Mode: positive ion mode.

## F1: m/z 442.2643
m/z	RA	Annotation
72.082	239
86.098	310
116.071	536	C5H10NO2+
169.100	236
197.094	186
200.138	218	C9H18N3O2+
214.118	999	C9H16N3O3+
228.129	211	C5H18N5O5+
299.208	182	C14H27N4O3+
327.201	409	C15H27N4O4+
Likely formula C20H35N5O6 ([M+H]+, ion C20H36N5O6+). Confidence 0.95. Eluted at 9.8 min.

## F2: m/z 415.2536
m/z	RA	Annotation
70.067	77
72.083	113
86.098	158
116.071	152	C5H10NO2+
159.111	79
173.128	999	C8H17N2O2+
201.123	677	C9H17N2O3+
215.138	202	C10H19N2O3+
255.171	69	C13H23N2O3+
300.196	155
Likely formula C19H34N4O6 ([M+H]+, ion C19H35N4O6+). Confidence 0.99. Eluted at 9.8 min.

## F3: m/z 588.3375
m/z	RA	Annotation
70.067	89
116.069	67
136.076	128	C8H10NO+
211.144	44	C11H19N2O2+
213.123	999	C10H17N2O3+
235.144	141	C13H19N2O2+
263.136	55	C9H19N4O5+
326.201	34
570.205	47
588.344	54	C30H46N5O7+ (precursor)
Likely formula C30H45N5O7 ([M+H]+, ion C30H46N5O7+). Class: Polypeptides. Confidence 0.97. Eluted at 9.7 min.
Chance of each structure for C30H45N5O7 [M+H]+: CCC(C)C(NC(=O)C(NC(=O)C(N)Cc1ccc(O)cc1)C(C)C)C(=O)N1CCCC1C(=O)N1CCCC1C(=O)O (in silico) (0.14); CC(C)CC(NC(=O)C(NC(=O)C(N)Cc1ccc(O)cc1)C(C)C)C(=O)N1CCCC1C(=O)N1CCCC1C(=O)O (in silico) (0.07); none of these (0.79)

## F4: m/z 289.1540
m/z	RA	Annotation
130.065	796	C9H8N+
132.045	395	C8H6NO+
158.058	913
160.075	167	C10H10NO+
176.067	229
199.093	162
204.069	172
243.150	686	C15H19N2O+
271.119	999
289.153	730	C16H21N2O3+ (precursor)
Likely formula C16H20N2O3 ([M+H]+, ion C16H21N2O3+). Confidence 0.93. Eluted at 9.7 min.

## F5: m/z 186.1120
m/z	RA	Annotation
55.937	37
56.946	37
84.965	407
86.097	999	C5H12N+
186.115	201
Likely formula C9H15NO3 ([M+H]+, ion C9H16NO3+). Confidence 0.90. Eluted at 9.8 min.

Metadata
Source given for the study: vinegar
Mass spectrometer: Agilent 5977B,  TripleTOF5600
Material: commercial vinegar
Dataset: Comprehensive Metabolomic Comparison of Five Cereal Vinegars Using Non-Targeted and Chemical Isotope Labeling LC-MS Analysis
